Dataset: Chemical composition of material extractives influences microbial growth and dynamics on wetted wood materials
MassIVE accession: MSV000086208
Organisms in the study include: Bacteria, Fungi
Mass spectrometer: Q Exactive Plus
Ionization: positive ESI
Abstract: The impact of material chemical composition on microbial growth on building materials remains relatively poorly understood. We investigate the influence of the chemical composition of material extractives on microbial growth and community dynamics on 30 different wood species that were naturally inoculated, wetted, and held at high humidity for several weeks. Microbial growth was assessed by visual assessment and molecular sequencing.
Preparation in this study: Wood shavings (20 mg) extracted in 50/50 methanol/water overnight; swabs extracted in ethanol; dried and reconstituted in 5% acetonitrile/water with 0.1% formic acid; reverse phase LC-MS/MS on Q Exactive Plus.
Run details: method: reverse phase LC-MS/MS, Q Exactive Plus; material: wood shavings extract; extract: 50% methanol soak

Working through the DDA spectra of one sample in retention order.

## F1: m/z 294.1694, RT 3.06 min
87.0438 (2), 111.0073 (3), 115.0388 (28, C5H7O3+), 128.0704 (8, C6H10NO2+), 129.0179 (16, C5H5O4+), 133.0492 (2), 157.0493 (100, C7H9O4+), 190.1231 (4), 208.1330 (12, C12H18NO2+), 294.1700 (22, C16H24NO4+ precursor)
Call: The ion is best explained as C16H24NO4+.

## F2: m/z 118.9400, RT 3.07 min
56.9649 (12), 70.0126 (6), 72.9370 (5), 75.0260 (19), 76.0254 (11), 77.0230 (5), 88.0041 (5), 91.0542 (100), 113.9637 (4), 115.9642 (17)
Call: Unknown.

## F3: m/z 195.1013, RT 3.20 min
81.0335 (63, C5H5O+), 89.0597 (32), 109.9585 (24), 113.9403 (34), 113.9640 (19), 126.9717 (22), 153.0551 (21, C8H9O3+), 163.0751 (100, C10H11O2+), 177.0909 (45, C11H13O2+), 177.1634 (23)
Call: Ion C11H15O3+, likely [M+H]+ of C11H14O3; structure open.

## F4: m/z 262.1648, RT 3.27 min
81.0696 (4), 166.1221 (5, C10H16NO+), 182.1541 (19, C11H20NO+), 184.1330 (100, C10H18NO2+), 187.1481 (4), 202.1437 (10, C10H20NO3+), 208.1339 (4, C12H18NO2+), 209.1168 (5, C12H17O3+), 226.1428 (26, C12H20NO3+), 262.1648 (14, C12H24NO5+ precursor)
Call: Ion C12H24NO5+, likely [M+H]+ of C12H23NO5; structure open.

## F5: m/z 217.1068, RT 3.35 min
69.0698 (17, C5H9+), 83.0490 (25, C5H7O+), 101.0596 (11, C5H9O2+), 111.0438 (55, C6H7O2+), 111.1166 (9, C8H15+), 155.0699 (100, C8H11O3+), 173.0805 (85, C8H13O4+), 176.9843 (9), 199.0965 (8, C10H15O4+), 217.1064 (62, C10H17O5+ precursor)
Call: Composition C10H17O5+; not identified further.

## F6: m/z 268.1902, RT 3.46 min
69.0695 (7, C5H9+), 81.8814 (6), 98.9838 (32), 121.0647 (10, C8H9O+), 135.1017 (7, C6H15O3+), 163.0746 (8), 177.0909 (67), 195.1012 (100, C11H15O3+), 196.1045 (8)
Call: Composition C15H26NO3+; not identified further.

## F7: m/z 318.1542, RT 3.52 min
69.0334 (17, C4H5O+), 85.0283 (100, C4H5O2+), 97.0283 (28, C5H5O2+), 109.0283 (11, C6H5O2+), 121.0646 (90, C8H9O+), 127.0388 (27, C6H7O3+), 145.0493 (14, C6H9O4+), 159.0803 (9, C11H11O+), 187.0751 (27, C12H11O2+), 205.0856 (11, C12H13O3+)
Call: C14H20O7, seen as [M+NH4]+. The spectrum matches Salidroside, C1(O)C(CO)OC(OCCc2ccc(O)cc2)C(O)C1O (MSI level 2). Alternative with the same formula: 2-[4-(2-hydroxyethyl)phenoxy]-6-(hydroxymethyl)oxane-3,4,5-triol (OCCc1ccc(OC2OC(CO)C(O)C(O)C2O)cc1).

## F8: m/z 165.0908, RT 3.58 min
59.0493 (27, C3H7O+), 69.0334 (8, C4H5O+), 73.0647 (100, C4H9O+), 90.9473 (8), 118.9428 (10), 119.0854 (8, C9H11+), 123.0802 (8, C8H11O+), 124.9560 (30), 137.0958 (10, C9H13O+), 142.9666 (38)
Call: Composition C10H13O2+; not identified further.

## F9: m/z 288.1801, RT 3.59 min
69.0699 (52, C5H9+), 86.0598 (15, C4H8NO+), 98.0599 (65, C5H8NO+), 107.0490 (30, C7H7O+), 111.1166 (41, C8H15+), 119.0855 (100, C9H11+), 135.0435 (26, C8H7O2+), 135.0800 (24, C9H11O+), 252.1579 (67, C14H22NO3+), 288.1801 (16, C14H26NO5+ precursor)
Call: Composition C14H26NO5+; not identified further.

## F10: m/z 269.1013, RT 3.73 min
73.0645 (11, C4H9O+), 131.0482 (10, C9H7O+), 149.0592 (17, C9H9O2+), 163.0751 (9, C10H11O2+), 167.0701 (16, C9H11O3+), 177.0545 (100, C10H9O3+), 177.0903 (60, C11H13O2+), 195.1006 (73, C11H15O3+), 196.1036 (12), 209.0811 (10, C11H13O4+)
Call: Ion C13H17O6+, likely [M+H]+ of C13H16O6; structure open.
Chance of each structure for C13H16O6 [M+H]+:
genipin 10-acetate, COC(=O)C1=COC(O)C2C(COC(C)=O)=CCC12, p=10%
COC(=O)C1=COC(OC(C)=O)C2C(C=O)CCC12, p=9%
not listed, p=81%

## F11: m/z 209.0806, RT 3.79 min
57.0700 (11, C4H9+), 59.0493 (81, C3H7O+), 84.9595 (59), 121.0645 (16, C8H9O+), 125.9861 (7), 149.0596 (31, C9H9O2+), 159.0441 (7, C10H7O2+), 177.0543 (100, C10H9O3+), 191.0703 (15, C11H11O3+), 209.0805 (17, C11H13O4+ precursor)
Call: Composition C11H13O4+; not identified further.
Chance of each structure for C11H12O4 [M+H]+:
Sinapaldehyde, COc1cc(C=CC=O)cc(OC)c1O, p=19%
Methyl ferulate, COC(=O)C=Cc1ccc(O)c(OC)c1, p=6%
not listed, p=75%

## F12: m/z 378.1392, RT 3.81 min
85.0283 (4), 95.0489 (9, C6H7O+), 97.0279 (2), 123.0441 (9, C7H7O2+), 140.0466 (66, C7H8O3+•), 145.0490 (2), 155.0700 (100, C8H11O3+), 181.0493 (8, C9H9O4+), 199.0599 (56, C9H11O5+), 333.1587 (2)
Call: [M+NH4]+ of C15H20O10: Glucosyringic acid, COc1cc(C(=O)O)cc(OC)c1OC1OC(CO)C(O)C(O)C1O, or an isomer much like it.
Chance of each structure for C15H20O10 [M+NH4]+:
Glucosyringic acid, COc1cc(C(=O)O)cc(OC)c1OC1OC(CO)C(O)C(O)C1O, p=40%
Benzoic acid + 1O, 2MeO, O-Hex, COc1cc(C(=O)OC2OC(CO)C(O)C(O)C2O)cc(OC)c1O, p=12%
not listed, p=48%
